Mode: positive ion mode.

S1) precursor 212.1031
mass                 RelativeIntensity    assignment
67.055               6                    C5H7+
70.066               8                    C4H8N+
84.081               38                   C5H10N+
85.040               100                  C3H5N2O+
96.081               7                    C6H10N+
100.076              9                    C5H10NO+
112.076              6                    C6H10NO+
113.035              20                   C4H5N2O2+
127.087              15                   C6H11N2O+
166.098              16                   C8H12N3O+
Annotation: Composition C9H14N3O3+; not identified further. Confidence 0.98. tR 428 s. Energy setting: 55.

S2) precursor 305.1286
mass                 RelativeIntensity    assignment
118.066              9                    C8H8N+
130.065              100                  C9H8N+
132.045              29                   C8H6NO+
144.081              70                   C10H10N+
155.073              11                   C11H9N+•
172.076              27                   C11H10NO+
179.086              10                   C14H11+
243.092              15                   C17H11N2+
259.086              9
261.102              12
Annotation: Ion C19H17N2O2+, likely [M+H]+ of C19H16N2O2; structure open. Class: Indoles and derivatives. Confidence 0.97. tR 401 s. Energy setting: 55.

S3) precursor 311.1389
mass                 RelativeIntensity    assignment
72.045               8                    C3H6NO+
72.082               4                    C4H10N+
86.061               3
89.072               3
178.078              44                   C14H10+•
179.086              100                  C14H11+
180.089              9
203.022              2
203.033              5
304.879              3
Annotation: Ion C18H19N2O3+, likely [M+H]+ of C18H18N2O3; structure open. Class: Fluorenes. Confidence 0.91. tR 444 s. Energy setting: 55.
Structure candidates, most likely first: 9H-fluoren-9-ylmethyl N-(3-amino-3-oxopropyl)carbamate, NC(=O)CCNC(=O)OCC1c2ccccc2-c2ccccc21 as [M+H]+ (in silico): 0.14 | 9H-fluoren-9-ylmethyl 3-oxoazetidine-1-carboxylate, O=C1CN(C(=O)OCC2c3ccccc3-c3ccccc32)C1 as [M+NH4]+: 0.05 | none of these: 0.81

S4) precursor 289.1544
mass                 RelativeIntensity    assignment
118.065              22                   C8H8N+
130.065              46                   C9H8N+
146.060              100                  C9H8NO+
159.092              56                   C10H11N2+
178.078              33
179.086              28
188.071              59                   C11H10NO2+
203.877              34
243.092              30
261.103              23
Annotation: C16H20N2O3, [M+H]+: Trp-C5:0 or an isomer (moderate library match). C(Cc1c[nH]c2ccccc12)(NC(=O)CCCC)C(=O)O. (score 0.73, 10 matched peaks). tR 399 s. Energy setting: 55.

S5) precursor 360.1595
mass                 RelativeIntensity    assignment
70.066               3
91.055               4
93.070               4
103.055              4
121.065              20                   C8H9O+
130.065              3
178.078              44                   C14H10+•
179.086              100                  C14H11+
180.089              7
206.877              3
Annotation: Composition C23H22NO3+; not identified further. Class: Fluorenes. Confidence 0.96. tR 397 s. Energy setting: 55.

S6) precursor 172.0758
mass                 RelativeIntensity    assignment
72.045               4                    C3H6NO+
97.008               4
117.070              14                   C9H9+
130.065              5                    C9H8N+
143.073              26                   C10H9N+•
144.081              100                  C10H10N+
145.065              7                    C10H9O+
145.084              4
154.065              5                    C11H8N+
172.076              13                   C11H10NO+ (precursor)
Annotation: Composition C11H10NO+; not identified further. Confidence 1.00. Possibly an in-source product of S2. tR 402 s. Energy setting: 55.

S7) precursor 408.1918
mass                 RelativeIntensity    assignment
84.082               7                    C5H10N+
85.040               24                   C3H5N2O+
96.081               2
113.035              12                   C4H5N2O2+
127.087              3
141.102              4                    C7H13N2O+
169.097              15                   C8H13N2O2+
178.078              47                   C14H10+•
179.086              100                  C14H11+
180.089              6
Annotation: Ion C23H26N3O4+, likely [M+H]+ of C23H25N3O4; structure open. Class: Fluorenes. Confidence 0.73. tR 429 s. Energy setting: 55.
Structure candidates for C23H25N3O4 [M+H]+, most likely first: O=C1CNC(=O)C(CCCCNC(=O)OCC2c3ccccc3-c3ccccc32)N1: 0.42 | none of these: 0.58

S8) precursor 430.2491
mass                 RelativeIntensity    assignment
70.066               5                    C4H8N+
94.066               4
120.081              24                   C8H10N+
178.078              27                   C14H10+•
179.086              100                  C14H11+
180.089              8
208.181              1
Annotation: Formula C27H31N3O2 ([M+H]+), rings plus double bonds: 14. No structure assigned. tR 388 s. Energy setting: 55.

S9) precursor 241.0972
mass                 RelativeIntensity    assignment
69.071               10
84.960               10
95.086               9
167.060              24                   C11H7N2+
169.076              17                   C11H9N2+
185.071              88                   C11H9N2O+
193.076              21                   C13H9N2+
205.850              9
211.087              100                  C13H11N2O+
223.087              48                   C14H11N2O+
Annotation: Ion C14H13N2O2+, likely [M+H]+ of C14H12N2O2; structure open. Confidence 0.98. tR 395 s. Energy setting: 55.
Structure candidates for C14H12N2O2 [M+H]+, most likely first: 3-hydroxy-1-(9H-pyrido[3,4-b]indol-1-yl)propan-1-one, O=C(CCO)c1nccc2c1[nH]c1ccccc12 (in silico): 0.18 | none of these: 0.82

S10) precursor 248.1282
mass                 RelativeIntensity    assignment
55.055               18                   C4H7+
79.055               21                   C6H7+
83.086               16                   C6H11+
105.034              15                   C7H5O+
123.044              21                   C7H7O2+
130.065              7                    C9H8N+
149.024              96                   C8H5O3+
166.050              100                  C8H8NO3+
167.053              4
232.100              7
Annotation: Ion C14H18NO3+, likely [M+H]+ of C14H17NO3; structure open. Class: Benzene and substituted derivatives. Confidence 0.98. tR 412 s. Energy setting: 55.

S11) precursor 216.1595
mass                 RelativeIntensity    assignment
56.966               10
57.071               23                   C4H9+
69.071               6                    C5H9+
72.081               13                   C4H10N+
86.097               100                  C5H12N+
132.102              9                    C6H14NO2+
138.995              7
178.066              6
192.978              24
202.914              12
Annotation: Ion C11H22NO3+, likely [M+H]+ of C11H21NO3; structure open. Class: Carboxylic acids and derivatives. Confidence 0.97. tR 400 s. Energy setting: 55.

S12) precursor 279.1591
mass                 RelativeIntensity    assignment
57.071               17                   C4H9+
84.960               16
149.024              100                  C8H5O3+
178.078              75                   C14H10+•
179.086              70                   C14H11+
203.113              14
203.125              13
248.268              11
251.082              16
256.097              14
Annotation: Composition C16H23O4+; not identified further. Class: Benzene and substituted derivatives. Confidence 0.99. tR 442 s. Energy setting: 55.
Structure candidates for C16H22O4 [M+H]+, most likely first: Dibutyl phthalate, CCCCOC(=O)c1ccccc1C(=O)OCCCC: 0.26 | Diisobutyl phthalate, CC(C)COC(=O)c1ccccc1C(=O)OCC(C)C: 0.07 | Octyl hydrogen phthalate, CCCCCCCCOC(=O)c1ccccc1C(=O)O: 0.06 | 2-Methyl butyl propyl phthalate, CCCOC(=O)c1ccccc1C(=O)OCC(C)CC: 0.05 | none of these: 0.56

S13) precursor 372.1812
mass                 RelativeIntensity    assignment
70.066               13                   C4H8N+
84.081               6                    C5H10N+
88.076               16                   C4H10NO+
114.055              5                    C5H8NO2+
149.050              5
178.078              69                   C14H10+•
179.086              100                  C14H11+
180.090              16
207.854              5
254.108              4
Annotation: Composition C21H26NO5+; not identified further. Class: Fluorenes. Confidence 0.94. tR 436 s. Energy setting: 55.

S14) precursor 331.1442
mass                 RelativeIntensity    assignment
81.071               8                    C6H9+
84.081               6                    C5H10N+
102.092              7
109.076              22                   C6H9N2+
110.060              16                   C6H8NO+
123.117              4
145.050              7
178.078              52                   C14H10+•
179.086              100                  C14H11+
180.089              6
Annotation: Ion C21H19N2O2+, likely [M+H]+ of C21H18N2O2; structure open. Class: Fluorenes. Confidence 0.95. tR 438 s. Energy setting: 55.
Structure candidates for C21H18N2O2 [M+H]+, most likely first: 9H-fluoren-9-ylmethyl N-(pyridin-2-ylmethyl)carbamate, O=C(NCc1ccccn1)OCC1c2ccccc2-c2ccccc21: 0.48 | none of these: 0.52

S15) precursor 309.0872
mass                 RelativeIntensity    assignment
99.045               14                   C5H7O2+
180.081              13                   C13H10N+
205.076              16                   C14H9N2+
206.084              55                   C14H10N2+•
207.092              12                   C14H11N2+
217.076              6                    C15H9N2+
234.079              8
235.087              11                   C15H11N2O+
263.082              100                  C16H11N2O2+
264.085              8
Annotation: Ion C17H13N2O4+, likely [M+H]+ of C17H12N2O4; structure open. Confidence 0.95. tR 377 s. Energy setting: 55.
Structure candidates for C17H12N2O4 [M+H]+, most likely first: Flazin, O=C(O)c1cc2c([nH]c3ccccc32)c(-c2ccc(CO)o2)n1: 0.52 | O=C1c2ncccc2-c2[nH]c(=O)c3cc(CO)c(CO)cc3c21: 0.03 | none of these: 0.45

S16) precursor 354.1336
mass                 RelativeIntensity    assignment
58.938               2
68.050               9                    C4H6N+
70.066               2
86.061               28                   C4H8NO+
132.066              2
178.078              55                   C14H10+•
179.086              100                  C14H11+
180.089              9
306.857              2
324.373              2
Annotation: Composition C20H20NO5+; not identified further. Class: Fluorenes. Confidence 0.99. tR 432 s. Energy setting: 55.

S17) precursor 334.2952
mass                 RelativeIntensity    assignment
57.071               10                   C4H9+
58.066               14                   C3H8N+
88.076               100                  C4H10NO+
95.061               18
132.102              34                   C6H14NO2+
178.078              28
179.086              58
180.081              10
242.248              83                   C15H32NO+
286.274              26                   C17H36NO2+
Annotation: Composition C18H40NO4+; not identified further. Confidence 0.94. tR 410 s. Energy setting: 55.

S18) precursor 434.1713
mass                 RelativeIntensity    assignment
70.066               2
138.103              4                    C7H12N3+
166.098              22                   C8H12N3O+
178.078              53                   C14H10+•
179.086              100                  C14H11+
180.089              8
184.108              1
212.103              4                    C9H14N3O3+
Annotation: Best ion formula, uncertain: C24H24N3O5+. Confidence 0.57. tR 425 s. Energy setting: 55.

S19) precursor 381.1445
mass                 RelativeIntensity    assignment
70.066               27                   C4H8N+
81.070               2
84.081               2
99.045               2
113.071              7                    C5H9N2O+
114.055              5                    C5H8NO2+
178.078              60                   C14H10+•
179.086              100                  C14H11+
180.089              8
304.872              3
Annotation: Best ion formula, uncertain: C21H21N2O5+. Class: Fluorenes. Confidence 0.88. tR 410 s. Energy setting: 55.
Structure candidates for C21H22N2O6 [M+H-H2O]+, most likely first: O=C(O)NCCCC(NC(=O)OCC1c2ccccc2-c2ccccc21)C(=O)O (in silico): 0.17 | none of these: 0.83

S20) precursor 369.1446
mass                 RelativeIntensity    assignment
84.045               38                   C4H6NO+
84.081               2
101.071              2
130.050              18                   C5H8NO3+
178.078              47                   C14H10+•
179.086              100                  C14H11+
180.089              8
204.806              2
304.869              2
351.184              1
Annotation: Ion C20H21N2O5+, likely [M+H]+ of C20H20N2O5; structure open. Class: Carboxylic acids and derivatives. Confidence 0.88. tR 415 s. Energy setting: 55.
Structure candidates, most likely first: Fmoc-glutamine, NC(=O)CCC(NC(=O)OCC1c2ccccc2-c2ccccc21)C(=O)O as [M+H]+: 0.50 | O=C(O)C1CCC(=O)N1C(=O)OCC1c2ccccc2-c2ccccc21 as [M+NH4]+: 0.04 | O=C1CC(C(=O)O)N(C(=O)OCC2c3ccccc3-c3ccccc32)C1 as [M+NH4]+: 0.03 | none of these: 0.43

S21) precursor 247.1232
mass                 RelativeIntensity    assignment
86.097               5
91.055               6                    C7H7+
130.065              100                  C9H8N+
149.024              6
166.050              6
230.097              6                    C17H12N+
231.092              20                   C16H11N2+
232.100              97                   C16H12N2+•
233.103              7
247.123              14                   C17H15N2+ (precursor)
Annotation: Ion C17H15N2+, likely [M+H]+ of C17H14N2; structure open. Class: Indoles and derivatives. Confidence 0.99. tR 400 s. Energy setting: 55.
Structure candidates for C17H14N2 [M+H]+, most likely first: 3-(1H-indol-3-yl)-2-methyl-1H-indole, Cc1[nH]c2ccccc2c1-c1c[nH]c2ccccc12: 0.13 | 2-(1H-indol-2-yl)-3-methyl-1H-indole, Cc1c(-c2cc3ccccc3[nH]2)[nH]c2ccccc12: 0.03 | 3-(1H-indol-3-yl)-7-methyl-1H-indole, Cc1cccc2c(-c3c[nH]c4ccccc34)c[nH]c12: 0.03 | none of these: 0.81

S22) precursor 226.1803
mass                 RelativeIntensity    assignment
55.055               94                   C4H7+
67.055               55                   C5H7+
69.071               86                   C5H9+
81.071               91                   C6H9+
83.086               100                  C6H11+
93.070               57                   C7H9+
95.086               84                   C7H11+
97.102               55                   C7H13+
107.086              61                   C8H11+
178.078              52
Annotation: Composition C13H24NO2+; not identified further. Confidence 1.00. tR 419 s. Energy setting: 55.

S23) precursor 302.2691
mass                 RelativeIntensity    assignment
57.071               31                   C4H9+
70.066               49                   C4H8N+
73.029               100                  C3H5O2+
88.076               53                   C4H10NO+
102.092              33                   C5H12NO+
178.078              42
230.248              34                   C14H32NO+
256.264              42                   C16H34NO+
259.057              29
287.050              39
Annotation: Composition C17H36NO3+; not identified further. Confidence 1.00. tR 419 s. Energy setting: 55.

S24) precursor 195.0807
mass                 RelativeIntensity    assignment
109.959              17
135.044              16
150.976              14
152.062              19                   C12H8+•
156.987              13
165.070              26                   C13H9+
166.971              40
167.086              100                  C13H11+
177.070              26                   C14H9+
195.081              28                   C14H11O+ (precursor)
Annotation: Composition C14H11O+; not identified further. Confidence 0.96. tR 382 s. Energy setting: 55.

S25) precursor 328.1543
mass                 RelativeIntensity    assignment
70.066               22                   C4H8N+
81.071               8                    C6H9+
88.076               11                   C4H10NO+
106.087              6                    C4H12NO2+
129.019              10                   C5H5O4+
137.060              19                   C8H9O2+
178.078              63                   C14H10+•
179.086              100                  C14H11+
180.089              17
181.092              7
Annotation: Ion C19H22NO4+, likely [M+H]+ of C19H21NO4; structure open. Class: Fluorenes. Confidence 0.94. tR 446 s. Energy setting: 55.
Structure candidates for C19H21NO4 [M+H]+, most likely first: CC(O)C(CO)NC(=O)OCC1c2ccccc2-c2ccccc21: 0.45 | 9H-fluoren-9-ylmethyl N,N-bis(2-hydroxyethyl)carbamate, O=C(OCC1c2ccccc2-c2ccccc21)N(CCO)CCO: 0.21 | none of these: 0.34

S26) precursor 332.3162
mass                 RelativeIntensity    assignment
57.071               27                   C4H9+
70.066               62
71.086               14                   C5H11+
88.076               82
102.092              45
178.078              44
179.086              35
180.081              12
270.279              100                  C17H36NO+
332.316              19                   C19H42NO3+ (precursor)
Annotation: Composition C19H42NO3+; not identified further. Confidence 0.94. tR 430 s. Energy setting: 55.

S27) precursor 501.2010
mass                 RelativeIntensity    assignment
70.066               36                   C4H8N+
84.081               8                    C5H10N+
86.097               3
91.055               2
116.071              19                   C5H10NO2+
130.066              3
136.076              3
178.078              48                   C14H10+•
179.086              100                  C14H11+
180.089              12
Annotation: Composition C29H29N2O6+; not identified further. Class: Carboxylic acids and derivatives. Confidence 0.99. tR 395 s. Energy setting: 55.

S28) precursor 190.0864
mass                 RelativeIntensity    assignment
105.963              4
117.070              8
118.065              17                   C8H8N+
130.065              100                  C9H8N+
131.068              4
132.081              5                    C9H10N+
143.073              10
144.081              72                   C10H10N+
145.065              3
172.076              6                    C11H10NO+
Annotation: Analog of 2-hydroxy-3-(1H-indol-3-yl)butanoic acid (CC(c1c[nH]c2ccccc12)C(O)C(=O)O); mass difference -30.0106, -CH2O. That gives C11H11NO2 ([M+H]+). The link is tentative. tR 398 s. Energy setting: 55.

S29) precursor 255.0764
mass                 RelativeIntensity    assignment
95.086               9
109.102              4
154.065              12                   C11H8N+
181.076              81                   C12H9N2+
182.060              4                    C12H8NO+
182.079              6
209.071              19                   C13H9N2O+
227.082              100                  C13H11N2O2+
228.085              6
232.921              5
Annotation: Ion C14H11N2O3+, likely [M+H]+ of C14H10N2O3; structure open. Confidence 0.96. tR 438 s. Energy setting: 55.
Structure candidates for C14H10N2O3 [M+H]+, most likely first: 9H-Pyrido(3,4-b)indole-3-carboxylic acid, 1-acetyl-, CC(=O)c1nc(C(=O)O)cc2c1[nH]c1ccccc12: 0.15 | O=C(O)c1cc2c([nH]c3ccccc32)c(C=CO)n1 (in silico): 0.10 | none of these: 0.75

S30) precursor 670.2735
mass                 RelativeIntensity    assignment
72.082               12                   C4H10N+
84.081               8                    C5H10N+
113.071              5                    C5H9N2O+
127.087              10                   C6H11N2O+
155.118              19
178.078              49
179.086              100
180.089              11
202.083              9
304.865              5
Annotation: C32H39F2N7O5P+ fits the precursor and fragments; [M+H]+ of C32H38F2N7O5P. Structure not assigned. tR 447 s. Energy setting: 55.

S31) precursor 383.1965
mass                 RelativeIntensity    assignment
67.055               2
84.081               29                   C5H10N+
85.065               3
102.092              6                    C5H12NO+
126.092              13                   C7H12NO+
127.087              7                    C6H11N2O+
143.118              2
178.078              45                   C14H10+•
179.086              100                  C14H11+
180.089              5
Annotation: Ion C22H27N2O4+, likely [M+H]+ of C22H26N2O4; structure open. Class: Fluorenes. Confidence 0.91. tR 442 s. Energy setting: 55.

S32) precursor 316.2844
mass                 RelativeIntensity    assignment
57.071               27                   C4H9+
60.045               67                   C2H6NO+
70.066               36                   C4H8N+
81.071               27                   C6H9+
87.045               100                  C4H7O2+
88.076               36                   C4H10NO+
178.078              51
179.086              47
256.263              25
304.864              37
Annotation: Composition C18H38NO3+; not identified further. Confidence 0.96. tR 436 s. Energy setting: 55.

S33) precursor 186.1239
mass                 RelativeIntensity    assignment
70.066               5                    C4H8N+
84.081               27                   C5H10N+
85.040               100                  C3H5N2O+
88.022               7
96.081               9                    C6H10N+
112.076              5                    C6H10NO+
113.035              54                   C4H5N2O2+
114.043              5
141.102              14                   C7H13N2O+
169.097              51                   C8H13N2O2+
Annotation: Composition C8H16N3O2+; not identified further. Class: Carboxylic acids and derivatives. Confidence 0.99. tR 434 s. Energy setting: 55.
Structure candidates for C8H15N3O2 [M+H]+, most likely first: NCCCCC1NC(=O)CNC1=O: 0.34 | none of these: 0.66

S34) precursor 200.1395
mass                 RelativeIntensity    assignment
70.066               34                   C4H8N+
71.061               14                   C3H7N2+
84.081               45                   C5H10N+
99.056               100                  C4H7N2O+
112.076              12                   C6H10NO+
127.050              13                   C5H7N2O2+
128.058              8
155.118              25                   C8H15N2O+
160.055              8
183.113              42                   C9H15N2O2+
Annotation: Composition C9H18N3O2+; not identified further. Class: Carboxylic acids and derivatives. Confidence 0.99. tR 441 s. Energy setting: 55.
Structure candidates for C9H17N3O2 [M+H]+, most likely first: 3-(4-aminobutyl)-6-methylpiperazine-2,5-dione, CC1NC(=O)C(CCCCN)NC1=O: 0.27 | none of these: 0.73

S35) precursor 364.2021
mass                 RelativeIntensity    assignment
70.066               1
84.081               13                   C5H10N+
98.097               15                   C6H12N+
130.065              2
141.103              1
178.078              33                   C14H10+•
179.086              100                  C14H11+
180.089              6
Annotation: Best ion formula, uncertain: C22H26N3O2+. Confidence 0.57. tR 388 s. Energy setting: 55.

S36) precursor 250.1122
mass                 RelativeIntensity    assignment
57.071               5                    C4H9+
69.071               19                   C5H9+
103.055              3
120.081              68                   C8H10N+
134.046              33                   C5H4N5+
152.057              5
165.023              18                   C6H5N4S+
167.026              3
182.050              100                  C6H8N5S+
194.050              9                    C7H8N5S+
Annotation: Ion C11H16N5S+, likely [M+H]+ of C11H15N5S; structure open. Class: Imidazopyrimidines. Confidence 0.80. tR 419 s. Energy setting: 55.
Structure candidates for C11H15N5S [M+H]+, most likely first: N-(3-methylbut-2-enyl)-2-methylsulfanyl-7H-purin-6-amine, CSc1nc(NCC=C(C)C)c2[nH]cnc2n1: 0.48 | none of these: 0.52

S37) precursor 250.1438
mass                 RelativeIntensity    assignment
57.071               9                    C4H9+
69.071               5                    C5H9+
103.055              4                    C8H7+
120.081              100                  C8H10N+
121.084              4
134.046              9
150.027              6
165.023              6
167.053              4
182.050              29
Annotation: Composition C14H20NO3+; not identified further. Class: Carboxylic acids and derivatives. Confidence 1.00. tR 412 s. Energy setting: 55.

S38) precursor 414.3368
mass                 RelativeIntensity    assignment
70.066               60                   C4H8N+
121.101              39                   C9H13+
133.101              38                   C10H13+
147.117              49                   C11H15+
157.101              100                  C12H13+
159.117              63                   C12H15+
179.086              46
253.195              89                   C19H25+
396.326              88
414.337              60                   C27H44NO2+ (precursor)
Annotation: Neutral formula C27H43NO2 ([M+H]+); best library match Solasodine, SMILES CC1CCC2(NC1)OC1CC3C4CC=C5CC(O)CCC5(C)C4CCC3(C)C1C2C. Class: Steroids and steroid derivatives. tR 383 s. Energy setting: 55.

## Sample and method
Organism or sample type: Bacteroides thetaiotaomicron
Instrument: Thermo Q-Exactive HF
Time: 24 h
Method: Fmoc-derivatization-LC-HRMS
Strain: ATCC 29148
Treatment: 13C-labelled inulin tracer
Material: microbial cells
Run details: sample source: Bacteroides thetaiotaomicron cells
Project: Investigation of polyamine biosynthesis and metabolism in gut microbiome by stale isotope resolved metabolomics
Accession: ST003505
